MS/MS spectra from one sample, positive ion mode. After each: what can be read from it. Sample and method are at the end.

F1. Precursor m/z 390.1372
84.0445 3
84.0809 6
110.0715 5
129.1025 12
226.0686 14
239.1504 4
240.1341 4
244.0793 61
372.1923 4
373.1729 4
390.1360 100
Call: Ion C14H25NNaO10+, likely [M+Na]+ of C14H25NO10; structure open. Elutes at 1.0 min. Energy setting: 32.
Fragment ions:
  m/z 390.1360 precursor
  m/z 244.0793 C8H15NNaO6+
  m/z 226.0686 C8H13NNaO5+
  m/z 84.0809 C5H10N+
  m/z 84.0445 C4H6NO+
Structure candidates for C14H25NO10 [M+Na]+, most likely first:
  CC(=O)NC1C(O)OC(CO)C(O)C1OC1OC(C)C(O)C(O)C1O (0.24)
  CC(=O)NC1C(OC2OC(C)C(O)C(O)C2O)OC(CO)C(O)C1O (0.11)
  alpha-Fucp-(1->4)-GlcpNAc, CC(=O)NC1C(O)OC(CO)C(OC2OC(C)C(O)C(O)C2O)C1O (0.03)
  other (0.62)

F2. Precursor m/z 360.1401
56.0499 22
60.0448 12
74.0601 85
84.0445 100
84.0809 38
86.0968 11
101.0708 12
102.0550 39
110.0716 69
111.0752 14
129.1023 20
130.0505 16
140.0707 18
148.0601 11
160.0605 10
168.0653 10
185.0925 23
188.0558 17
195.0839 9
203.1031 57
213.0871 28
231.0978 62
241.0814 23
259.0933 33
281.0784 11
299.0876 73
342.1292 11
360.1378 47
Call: Composition C14H22N3O8+; not identified further. Elutes at 1.1 min. Energy setting: 32.
Fragment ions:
  m/z 360.1378 precursor
  m/z 342.1292 C14H20N3O7+
  m/z 299.0876 C12H15N2O7+
  m/z 259.0933 C10H15N2O6+
  m/z 241.0814 C10H13N2O5+
  m/z 231.0978 C9H15N2O5+
  m/z 213.0871 C9H13N2O4+
  m/z 203.1031 C8H15N2O4+
  m/z 188.0558 C7H10NO5+
  m/z 185.0925 C8H13N2O3+
  m/z 168.0653 C8H10NO3+
  m/z 160.0605 C6H10NO4+
  m/z 148.0601 C5H10NO4+
  m/z 140.0707 C7H10NO2+
  m/z 130.0505 C5H8NO3+
  m/z 129.1023 C6H13N2O+
  m/z 110.0716 C5H8N3+
  m/z 102.0550 C4H8NO2+
  m/z 101.0708 C4H9N2O+
  m/z 86.0968 C5H12N+
  m/z 84.0809 C5H10N+
  m/z 84.0445 C4H6NO+
  m/z 74.0601 C3H8NO+
  m/z 60.0448 C2H6NO+
  m/z 56.0499 C3H6N+

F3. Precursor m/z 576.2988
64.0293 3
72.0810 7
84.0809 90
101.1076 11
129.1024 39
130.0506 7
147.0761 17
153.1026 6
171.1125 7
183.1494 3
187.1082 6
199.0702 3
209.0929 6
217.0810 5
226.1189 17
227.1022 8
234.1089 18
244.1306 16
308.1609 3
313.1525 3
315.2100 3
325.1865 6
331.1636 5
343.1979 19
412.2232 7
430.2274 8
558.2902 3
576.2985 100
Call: Ion C23H42N7O10+, likely [M+H]+ of C23H41N7O10; structure open. Elutes at 1.1 min. Energy setting: 32.
Fragment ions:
  m/z 576.2985 precursor
  m/z 244.1306 C11H14N7+
  m/z 234.1089 C8H16N3O5+
  m/z 227.1022 C10H15N2O4+
  m/z 226.1189 C10H16N3O3+
  m/z 209.0929 C10H13N2O3+
  m/z 187.1082 C8H15N2O3+
  m/z 171.1125 C8H15N2O2+
  m/z 153.1026 C8H13N2O+
  m/z 147.0761 C5H11N2O3+
  m/z 130.0506 C5H8NO3+
  m/z 129.1024 C6H13N2O+
  m/z 101.1076 C5H13N2+
  m/z 84.0809 C5H10N+
  m/z 72.0810 C4H10N+

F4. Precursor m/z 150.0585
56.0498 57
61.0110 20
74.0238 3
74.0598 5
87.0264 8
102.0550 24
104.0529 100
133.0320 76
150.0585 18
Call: Level 2: Methionine | C5H11NO2S | [M+H]+ | CSCCC(N)C(=O)O. Elutes at 1.1 min. Energy setting: 32.
Fragment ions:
  m/z 150.0585 precursor
  m/z 133.0320 C5H9O2S+
  m/z 104.0529 C4H10NS+
  m/z 102.0550 C4H8NO2+
  m/z 87.0264 C4H7S+
  m/z 74.0598 C3H8NO+
  m/z 74.0238 C2H4NO2+
  m/z 61.0110 C2H5S+
  m/z 56.0498 C3H6N+

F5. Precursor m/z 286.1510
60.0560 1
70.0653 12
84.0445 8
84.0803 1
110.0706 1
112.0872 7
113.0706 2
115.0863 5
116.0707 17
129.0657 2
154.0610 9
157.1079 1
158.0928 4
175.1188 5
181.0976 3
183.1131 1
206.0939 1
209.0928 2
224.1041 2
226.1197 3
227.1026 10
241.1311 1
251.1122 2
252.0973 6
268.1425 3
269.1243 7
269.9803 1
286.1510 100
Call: Ion C11H20N5O4+, likely [M+H]+ of C11H19N5O4; structure open. Elutes at 1.1 min. Energy setting: 32.
Fragment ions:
  m/z 286.1510 precursor
  m/z 269.1243 C11H17N4O4+
  m/z 227.1026 C10H15N2O4+
  m/z 226.1197 C10H16N3O3+
  m/z 224.1041 C10H14N3O3+
  m/z 209.0928 C10H13N2O3+
  m/z 183.1131 C9H15N2O2+
  m/z 181.0976 C9H13N2O2+
  m/z 175.1188 C6H15N4O2+
  m/z 158.0928 C6H12N3O2+
  m/z 157.1079 C6H13N4O+
  m/z 154.0610 C6H8N3O2+
  m/z 129.0657 C5H9N2O2+
  m/z 116.0707 C5H10NO2+
  m/z 115.0863 C5H11N2O+
  m/z 113.0706 C5H9N2O+
  m/z 112.0872 C5H10N3+
  m/z 110.0706 C5H8N3+
  m/z 84.0803 C5H10N+
  m/z 84.0445 C4H6NO+
  m/z 70.0653 C4H8N+
Structure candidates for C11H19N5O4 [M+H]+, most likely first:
  NC(N)=NCCCC(NC(=O)C1CCC(=O)N1)C(=O)O (0.17)
  other (0.83)

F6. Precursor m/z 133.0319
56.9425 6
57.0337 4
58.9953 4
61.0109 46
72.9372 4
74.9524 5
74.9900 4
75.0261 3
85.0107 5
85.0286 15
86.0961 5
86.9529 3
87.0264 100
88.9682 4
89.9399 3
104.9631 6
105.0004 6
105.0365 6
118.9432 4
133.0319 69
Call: Composition C5H9O2S+; not identified further. Elutes at 1.1 min. Energy setting: 32.
Fragment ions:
  m/z 133.0319 precursor
  m/z 105.0365 C4H9OS+
  m/z 105.0004 C3H5O2S+
  m/z 87.0264 C4H7S+
  m/z 85.0286 C4H5O2+
  m/z 85.0107 C4H5S+
  m/z 61.0109 C2H5S+
  m/z 58.9953 C2H3S+

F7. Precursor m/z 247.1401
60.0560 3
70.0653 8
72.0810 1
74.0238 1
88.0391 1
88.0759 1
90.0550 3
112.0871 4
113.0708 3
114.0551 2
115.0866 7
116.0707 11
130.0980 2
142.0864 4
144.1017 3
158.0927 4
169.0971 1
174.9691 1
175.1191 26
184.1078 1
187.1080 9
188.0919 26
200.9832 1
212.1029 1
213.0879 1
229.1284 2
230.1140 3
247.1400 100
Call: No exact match. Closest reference: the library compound, CCC(=O)NC(CCCN=C(N)N)C(=O)O ([M+H]+ 231.1452), shifted by +15.9949 (+O). (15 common, 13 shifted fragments) Formula C9H18N4O4, [M+H]+. Most simply an extra oxygen (hydroxylated or oxidized form), position undetermined. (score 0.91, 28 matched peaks). Elutes at 1.1 min. Energy setting: 32.
Fragment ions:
  m/z 247.1400 precursor
  m/z 230.1140 C9H16N3O4+
  m/z 212.1029 C9H14N3O3+
  m/z 188.0919 C8H14NO4+
  m/z 187.1080 C8H15N2O3+
  m/z 184.1078 C8H14N3O2+
  m/z 175.1191 C6H15N4O2+
  m/z 169.0971 C8H13N2O2+
  m/z 158.0927 C6H12N3O2+
  m/z 144.1017 C7H14NO2+
  m/z 142.0864 C7H12NO2+
  m/z 130.0980 C5H12N3O+
  m/z 116.0707 C5H10NO2+
  m/z 115.0866 C5H11N2O+
  m/z 113.0708 C5H9N2O+
  m/z 112.0871 C5H10N3+
  m/z 90.0550 C3H8NO2+
  m/z 88.0759 C4H10NO+
  m/z 74.0238 C2H4NO2+
  m/z 72.0810 C4H10N+
  m/z 70.0653 C4H8N+

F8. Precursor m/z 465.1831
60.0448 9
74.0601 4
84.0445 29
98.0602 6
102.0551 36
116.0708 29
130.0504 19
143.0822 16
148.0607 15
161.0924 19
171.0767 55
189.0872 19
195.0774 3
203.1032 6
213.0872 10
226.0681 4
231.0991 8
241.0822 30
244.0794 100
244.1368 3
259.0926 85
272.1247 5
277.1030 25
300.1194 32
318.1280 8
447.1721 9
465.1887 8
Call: Ion C17H29N4O11+, likely [M+H]+ of C17H28N4O11; structure open. Elutes at 1.1 min. Energy setting: 32.
Fragment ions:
  m/z 465.1887 precursor
  m/z 447.1721 C17H27N4O10+
  m/z 300.1194 C12H18N3O6+
  m/z 277.1030 C10H17N2O7+
  m/z 272.1247 C11H18N3O5+
  m/z 259.0926 C10H15N2O6+
  m/z 241.0822 C10H13N2O5+
  m/z 226.0681 C5H12N3O7+
  m/z 213.0872 C9H13N2O4+
  m/z 203.1032 C8H15N2O4+
  m/z 189.0872 C7H13N2O4+
  m/z 171.0767 C7H11N2O3+
  m/z 161.0924 C6H13N2O3+
  m/z 148.0607 C5H10NO4+
  m/z 143.0822 C6H11N2O2+
  m/z 130.0504 C5H8NO3+
  m/z 116.0708 C5H10NO2+
  m/z 102.0551 C4H8NO2+
  m/z 98.0602 C5H8NO+
  m/z 84.0445 C4H6NO+
  m/z 60.0448 C2H6NO+
Structure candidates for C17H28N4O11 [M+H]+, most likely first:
  CC(O)C(NC(=O)C(N)CO)C(=O)NC(CCC(=O)O)C(=O)NC(CCC(=O)O)C(=O)O (in silico) (0.18)
  other (0.82)

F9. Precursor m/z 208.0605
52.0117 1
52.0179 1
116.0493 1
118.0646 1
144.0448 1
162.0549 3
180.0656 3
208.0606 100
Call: Ion C10H10NO4+, likely [M+H]+ of C10H9NO4; structure open. Elutes at 1.1 min. Energy setting: 32.
Fragment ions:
  m/z 208.0606 precursor
  m/z 180.0656 C9H10NO3+
  m/z 162.0549 C9H8NO2+
  m/z 144.0448 C9H6NO+
  m/z 118.0646 C8H8N+
  m/z 116.0493 C8H6N+
  m/z 52.0179 C3H2N+
Structure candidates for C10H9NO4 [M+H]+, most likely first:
  5-(3-carboxyprop-1-enyl)pyridine-2-carboxylic acid, O=C(O)CC=Cc1ccc(C(=O)O)nc1 (0.34)
  other (0.66)

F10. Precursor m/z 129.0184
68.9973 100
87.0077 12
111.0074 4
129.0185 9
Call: Composition C5H5O4+; not identified further. Possibly formed in the source. Elutes at 1.1 min. Energy setting: 32.
Fragment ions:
  m/z 129.0185 precursor
  m/z 111.0074 C5H3O3+
  m/z 87.0077 C3H3O3+
  m/z 68.9973 C3HO2+

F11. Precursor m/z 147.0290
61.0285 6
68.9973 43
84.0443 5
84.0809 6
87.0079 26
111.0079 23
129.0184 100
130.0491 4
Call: Composition C5H7O5+; not identified further. Possibly formed in the source. Elutes at 1.1 min. Energy setting: 32.
Fragment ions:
  m/z 129.0184 C5H5O4+
  m/z 111.0079 C5H3O3+
  m/z 87.0079 C3H3O3+
  m/z 68.9973 C3HO2+
  m/z 61.0285 C2H5O2+

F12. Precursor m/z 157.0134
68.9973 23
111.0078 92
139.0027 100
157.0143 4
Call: Composition C6H5O5+; not identified further. Possibly formed in the source. Elutes at 1.1 min. Energy setting: 32.
Fragment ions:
  m/z 157.0143 precursor
  m/z 111.0078 C5H3O3+
  m/z 68.9973 C3HO2+

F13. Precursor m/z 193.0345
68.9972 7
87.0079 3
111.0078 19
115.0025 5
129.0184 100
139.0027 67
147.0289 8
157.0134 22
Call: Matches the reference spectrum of Citric acid. Formula C6H8O7, ion [M+H]+, structure OC(=O)C(O)(CC(=O)O)CC(=O)O. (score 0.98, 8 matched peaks). Elutes at 1.1 min. Energy setting: 32.
Fragment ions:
  m/z 157.0134 C6H5O5+
  m/z 147.0289 C5H7O5+
  m/z 129.0184 C5H5O4+
  m/z 115.0025 C4H3O4+
  m/z 111.0078 C5H3O3+
  m/z 87.0079 C3H3O3+
  m/z 68.9972 C3HO2+

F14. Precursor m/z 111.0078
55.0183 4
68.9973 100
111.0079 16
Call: Composition C5H3O3+; not identified further. Elutes at 1.1 min. Energy setting: 32.
Fragment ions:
  m/z 111.0079 precursor
  m/z 68.9973 C3HO2+
  m/z 55.0183 C3H3O+

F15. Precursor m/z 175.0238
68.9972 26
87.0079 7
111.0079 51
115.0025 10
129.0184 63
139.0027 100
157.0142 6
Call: Composition C6H7O6+; not identified further. Possibly formed in the source. Elutes at 1.1 min. Energy setting: 32.
Fragment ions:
  m/z 157.0142 C6H5O5+
  m/z 129.0184 C5H5O4+
  m/z 115.0025 C4H3O4+
  m/z 111.0079 C5H3O3+
  m/z 87.0079 C3H3O3+
  m/z 68.9972 C3HO2+

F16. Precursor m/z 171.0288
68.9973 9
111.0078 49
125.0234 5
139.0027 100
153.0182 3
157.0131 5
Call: Composition C7H7O5+; not identified further. Elutes at 1.1 min. Energy setting: 32.
Fragment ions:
  m/z 157.0131 C6H5O5+
  m/z 125.0234 C6H5O3+
  m/z 111.0078 C5H3O3+
  m/z 68.9973 C3HO2+

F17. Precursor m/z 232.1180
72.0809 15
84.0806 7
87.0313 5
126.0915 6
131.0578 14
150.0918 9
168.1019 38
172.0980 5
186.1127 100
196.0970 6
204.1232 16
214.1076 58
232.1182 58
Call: Composition C10H18NO5+; not identified further. Likely class: Carboxylic acids and derivatives. Elutes at 1.2 min. Energy setting: 32.
Fragment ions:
  m/z 232.1182 precursor
  m/z 214.1076 C10H16NO4+
  m/z 204.1232 C9H18NO4+
  m/z 196.0970 C10H14NO3+
  m/z 186.1127 C9H16NO3+
  m/z 172.0980 C8H14NO3+
  m/z 168.1019 C9H14NO2+
  m/z 150.0918 C9H12NO+
  m/z 126.0915 C7H12NO+
  m/z 84.0806 C5H10N+
  m/z 72.0809 C4H10N+

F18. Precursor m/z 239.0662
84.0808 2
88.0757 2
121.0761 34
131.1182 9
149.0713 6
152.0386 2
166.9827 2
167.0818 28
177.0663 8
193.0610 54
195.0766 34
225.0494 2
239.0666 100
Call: Ion C10H11N2O5+, likely [M+H]+ of C10H10N2O5; structure open. Elutes at 1.2 min. Energy setting: 32.
Fragment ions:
  m/z 239.0666 precursor
  m/z 195.0766 C9H11N2O3+
  m/z 193.0610 C9H9N2O3+
  m/z 177.0663 C9H9N2O2+
  m/z 167.0818 C8H11N2O2+
  m/z 149.0713 C8H9N2O+
  m/z 121.0761 C7H9N2+

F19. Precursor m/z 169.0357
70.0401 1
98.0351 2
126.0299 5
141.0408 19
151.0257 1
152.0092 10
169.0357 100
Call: C5H4N4O3, seen as [M+H]+. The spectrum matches Uric acid, O=c1[nH]c(=O)c2[nH]c(=O)[nH]c2[nH]1 (MSI level 2). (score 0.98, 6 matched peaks). Elutes at 1.2 min. Energy setting: 32.
Fragment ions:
  m/z 169.0357 precursor
  m/z 151.0257 C5H3N4O2+
  m/z 141.0408 C4H5N4O2+
  m/z 126.0299 C4H4N3O2+
  m/z 98.0351 C3H4N3O+

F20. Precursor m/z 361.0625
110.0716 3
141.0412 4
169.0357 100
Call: C11H13N4O10+ fits the precursor and fragments; [M+H]+ of C11H12N4O10. Structure not assigned. Elutes at 1.2 min. Energy setting: 32.
Fragment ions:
  m/z 169.0357 C5H5N4O3+

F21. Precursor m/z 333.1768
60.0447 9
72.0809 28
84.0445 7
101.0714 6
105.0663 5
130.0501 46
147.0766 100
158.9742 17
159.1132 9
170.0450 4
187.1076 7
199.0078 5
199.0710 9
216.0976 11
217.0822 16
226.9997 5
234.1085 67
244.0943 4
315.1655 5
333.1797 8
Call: Ion C13H25N4O6+, likely [M+H]+ of C13H24N4O6; structure open. Elutes at 1.2 min. Energy setting: 32.
Fragment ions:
  m/z 333.1797 precursor
  m/z 234.1085 C8H16N3O5+
  m/z 217.0822 C8H13N2O5+
  m/z 216.0976 C8H14N3O4+
  m/z 199.0710 C8H11N2O4+
  m/z 187.1076 C8H15N2O3+
  m/z 170.0450 C7H8NO4+
  m/z 159.1132 C7H15N2O2+
  m/z 147.0766 C5H11N2O3+
  m/z 130.0501 C5H8NO3+
  m/z 105.0663 C3H9N2O2+
  m/z 101.0714 C4H9N2O+
  m/z 84.0445 C4H6NO+
  m/z 72.0809 C4H10N+
  m/z 60.0447 C2H6NO+
Structure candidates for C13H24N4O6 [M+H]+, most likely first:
  Val-Ser-Gln, CC(C)C(N)C(=O)NC(CO)C(=O)NC(CCC(N)=O)C(=O)O (0.43)
  other (0.57)

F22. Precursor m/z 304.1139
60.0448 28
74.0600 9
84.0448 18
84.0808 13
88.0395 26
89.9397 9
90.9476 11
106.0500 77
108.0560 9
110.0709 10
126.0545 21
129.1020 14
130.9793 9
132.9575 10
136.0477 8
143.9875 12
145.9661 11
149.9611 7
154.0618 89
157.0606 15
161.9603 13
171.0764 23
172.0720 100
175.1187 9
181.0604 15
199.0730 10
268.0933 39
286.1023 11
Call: Ion C11H18N3O7+, likely [M+H]+ of C11H17N3O7; structure open. Elutes at 1.2 min. Energy setting: 32.
Fragment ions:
  m/z 268.0933 C11H14N3O5+
  m/z 181.0604 C8H9N2O3+
  m/z 172.0720 C6H10N3O3+
  m/z 171.0764 C7H11N2O3+
  m/z 157.0606 C6H9N2O3+
  m/z 154.0618 C6H8N3O2+
  m/z 129.1020 C6H13N2O+
  m/z 126.0545 C6H8NO2+
  m/z 110.0709 C5H8N3+
  m/z 106.0500 C3H8NO3+
  m/z 88.0395 C3H6NO2+
  m/z 84.0808 C5H10N+
  m/z 84.0448 C4H6NO+
  m/z 74.0600 C3H8NO+
  m/z 60.0448 C2H6NO+
Structure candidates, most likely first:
  O=C1CCC(C(=O)NC(CO)C(=O)NC(CO)C(=O)O)N1 as [M+H]+ (in silico) (0.09)
  Glu-Ser-Ser, NC(CCC(=O)O)C(=O)NC(CO)C(=O)NC(CO)C(=O)O as [M+H-H2O]+ (0.05)
  other (0.86)

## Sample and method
Sample origin: Homo sapiens
Acquired on: Thermo Q Exactive HF-X Orbitrap
Preparation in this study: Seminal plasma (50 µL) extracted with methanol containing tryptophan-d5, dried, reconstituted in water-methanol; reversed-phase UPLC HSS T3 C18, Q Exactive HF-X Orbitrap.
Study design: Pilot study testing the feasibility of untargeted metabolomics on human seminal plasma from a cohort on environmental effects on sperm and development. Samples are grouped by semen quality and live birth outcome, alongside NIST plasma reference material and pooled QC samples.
Sample metadata: birth outcome: Live birth; material: seminal plasma; clinical group: low semen quality
Project: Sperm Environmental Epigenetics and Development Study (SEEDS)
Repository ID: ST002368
